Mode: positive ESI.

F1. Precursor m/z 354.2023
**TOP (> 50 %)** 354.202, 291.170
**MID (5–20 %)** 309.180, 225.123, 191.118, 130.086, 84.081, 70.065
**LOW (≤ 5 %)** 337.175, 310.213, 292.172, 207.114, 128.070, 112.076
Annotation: Ion formula probably C17H28N3O5+. Confidence 0.64. It comes off at 0.5 min.
Annotated peaks: 70.065 C4H8N+; 84.081 C5H10N+; 112.076 C6H10NO+; 128.070 C6H10NO2+; 130.086 C6H12NO2+; 191.118 C11H15N2O+; 207.114 C11H15N2O2+; 225.123 C11H17N2O3+; 291.170 C16H23N2O3+ (loss of CH5NO2); 309.180 C16H25N2O4+ (loss of CH3NO); 310.213 C16H28N3O3+ (loss of CO2); 337.175 C17H25N2O5+ (loss of NH3); 354.202 precursor

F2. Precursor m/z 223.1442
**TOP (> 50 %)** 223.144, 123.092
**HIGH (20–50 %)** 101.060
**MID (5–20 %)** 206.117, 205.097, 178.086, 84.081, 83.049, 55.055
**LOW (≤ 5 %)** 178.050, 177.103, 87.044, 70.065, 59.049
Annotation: Ion formula probably C12H19N2O2+. Confidence 0.64. It comes off at 0.5 min.
Annotated peaks: 55.055 C4H7+; 59.049 C3H7O+; 70.065 C4H8N+; 83.049 C5H7O+; 84.081 C5H10N+; 87.044 C4H7O2+; 101.060 C5H9O2+; 123.092 C7H11N2+; 177.103 C10H13N2O+ (loss of C2H6O); 178.086 C10H12NO2+ (loss of C2H7N); 206.117 C12H16NO2+ (loss of NH3); 223.144 precursor

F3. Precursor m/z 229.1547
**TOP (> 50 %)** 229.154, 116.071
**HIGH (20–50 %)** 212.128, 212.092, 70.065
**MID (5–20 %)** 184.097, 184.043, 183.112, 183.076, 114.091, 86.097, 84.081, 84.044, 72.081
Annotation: C11H21N2O3+; most likely C11H20N2O3 as [M+H]+. No structure assigned. Class: Carboxylic acids and derivatives. Confidence 0.99. It comes off at 0.5 min.
Annotated peaks: 70.065 C4H8N+; 72.081 C4H10N+; 84.044 C4H6NO+; 84.081 C5H10N+; 86.097 C5H12N+; 114.091 C6H12NO+; 116.071 C5H10NO2+; 184.097 C9H14NO3+ (loss of C2H7N); 212.128 C11H18NO3+ (loss of NH3); 229.154 precursor
Candidates for C11H20N2O3 [M+H]+, with the chance of each: 1-(6-aminohexanoyl)pyrrolidine-2-carboxylic acid, NCCCCCC(=O)N1CCCC1C(=O)O (in silico), p=0.19; not listed, p=0.81

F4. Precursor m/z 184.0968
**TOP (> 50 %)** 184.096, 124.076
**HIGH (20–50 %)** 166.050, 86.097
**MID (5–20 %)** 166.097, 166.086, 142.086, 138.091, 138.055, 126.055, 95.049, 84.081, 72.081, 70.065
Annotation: The ion is C9H14NO3+. Confidence 0.98. It comes off at 0.5 min.
Annotated peaks: 70.065 C4H8N+; 72.081 C4H10N+; 84.081 C5H10N+; 86.097 C5H12N+ (loss of C4H2O3); 95.049 C6H7O+ (loss of C3H7NO2); 124.076 C7H10NO+ (loss of C2H4O2); 126.055 C6H8NO2+ (loss of C3H6O); 138.055 C7H8NO2+ (loss of C2H6O); 138.091 C8H12NO+ (loss of CH2O2); 142.086 C7H12NO2+ (loss of C2H2O); 166.086 C9H12NO2+ (loss of H2O); 184.096 precursor

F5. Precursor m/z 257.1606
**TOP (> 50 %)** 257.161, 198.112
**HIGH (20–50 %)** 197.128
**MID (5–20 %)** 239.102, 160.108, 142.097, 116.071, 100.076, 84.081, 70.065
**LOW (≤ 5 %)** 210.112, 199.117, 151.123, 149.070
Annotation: C11H21N4O3+; most likely C11H20N4O3 as [M+H]+. No structure assigned. Class: Carboxylic acids and derivatives. Confidence 0.97. It comes off at 0.5 min.
Annotated peaks: 70.065 C4H8N+; 84.081 C5H10N+; 100.076 C5H10NO+; 116.071 C5H10NO2+; 142.097 C6H12N3O+; 160.108 C6H14N3O2+ (loss of C5H7NO); 197.128 C10H17N2O2+ (loss of CH4N2O); 198.112 C10H16NO3+ (loss of CH5N3); 257.161 precursor
Candidates for C11H20N4O3 [M+H]+, with the chance of each: N=C(N)NCCCCC(=O)N1CCCC1C(=O)O (in silico), p=0.20; not listed, p=0.80

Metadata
Organism: Mus musculus
Acquired on: Q Exactive
Preparation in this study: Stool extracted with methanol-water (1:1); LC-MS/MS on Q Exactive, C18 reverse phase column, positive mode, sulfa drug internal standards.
Latitude and longitude as deposited: 42.06 N, 87.67 W
Strain: C57BL/6N
Sleep: ad libitum
Extract: methanol-water (1:1)
Treatment: BBS (control)
Method: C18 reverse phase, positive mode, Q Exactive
Material: stool
Time: pre sleep deprivation
Dataset: ONR Primary - Stool
Accession: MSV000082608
